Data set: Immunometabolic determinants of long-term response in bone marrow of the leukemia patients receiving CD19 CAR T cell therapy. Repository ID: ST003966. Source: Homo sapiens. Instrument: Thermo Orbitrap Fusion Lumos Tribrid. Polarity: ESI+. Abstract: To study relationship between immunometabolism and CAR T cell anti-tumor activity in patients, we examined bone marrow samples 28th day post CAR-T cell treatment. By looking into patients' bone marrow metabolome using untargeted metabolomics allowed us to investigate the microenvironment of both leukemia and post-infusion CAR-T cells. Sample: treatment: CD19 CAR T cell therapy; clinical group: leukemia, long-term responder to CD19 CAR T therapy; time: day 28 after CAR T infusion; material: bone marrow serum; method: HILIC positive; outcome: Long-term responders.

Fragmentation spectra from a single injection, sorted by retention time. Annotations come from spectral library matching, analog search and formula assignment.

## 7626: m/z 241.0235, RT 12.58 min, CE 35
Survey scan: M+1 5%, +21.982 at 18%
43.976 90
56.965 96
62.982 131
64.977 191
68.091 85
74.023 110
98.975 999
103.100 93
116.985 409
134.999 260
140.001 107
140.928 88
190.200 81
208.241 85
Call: Not annotated.

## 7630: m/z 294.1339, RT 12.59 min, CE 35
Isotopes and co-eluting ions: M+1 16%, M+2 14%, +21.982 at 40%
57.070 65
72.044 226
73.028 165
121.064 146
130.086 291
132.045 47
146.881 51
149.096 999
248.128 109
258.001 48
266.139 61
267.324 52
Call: Ion C15H20NO5+, likely [M+H]+ of C15H19NO5; structure open. (p = 0.96).
Annotated peaks: 248.128 C14H18NO3+ (loss of CH2O2) | 149.096 C10H13O+ | 130.086 C6H12NO2+ | 121.064 C8H9O+ | 73.028 C3H5O2+ | 72.044 C3H6NO+ | 57.070 C4H9+

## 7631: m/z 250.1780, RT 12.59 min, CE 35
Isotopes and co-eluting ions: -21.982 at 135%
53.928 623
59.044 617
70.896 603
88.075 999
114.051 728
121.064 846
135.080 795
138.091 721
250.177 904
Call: Ion formula C13H25NNaO2+; adduct and structure open. This ion alone may not settle the call. (p = 0.98).
Annotated peaks: 250.177 precursor | 138.091 C8H12NO+ | 135.080 C9H11O+ | 121.064 C8H9O+ | 88.075 C4H10NO+

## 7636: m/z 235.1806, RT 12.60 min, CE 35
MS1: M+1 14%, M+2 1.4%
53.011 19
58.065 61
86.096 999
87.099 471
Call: Ion C14H23N2O+, likely [M+H]+ of C14H22N2O; structure open. Class: Benzene and substituted derivatives. (p = 0.99).
Annotated peaks: 86.096 C5H12N+ | 58.065 C3H8N+

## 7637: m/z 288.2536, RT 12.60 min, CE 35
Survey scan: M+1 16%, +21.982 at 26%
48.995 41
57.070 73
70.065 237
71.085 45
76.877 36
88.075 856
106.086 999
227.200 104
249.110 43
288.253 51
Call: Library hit: Lauryl diethanolamide; C16H33NO3; [M+H]+; CCCCCCCCCCCC(=O)N(CCO)CCO. Branching and double-bond position are not determined by this spectrum. Compound class: Lipids and lipid-like molecules / Fatty Acyls.
Annotated peaks: 288.253 precursor | 227.200 C14H27O2+ (loss of C2H7NO) | 106.086 C4H12NO2+ | 88.075 C4H10NO+ | 71.085 C5H11+ | 70.065 C4H8N+ | 57.070 C4H9+
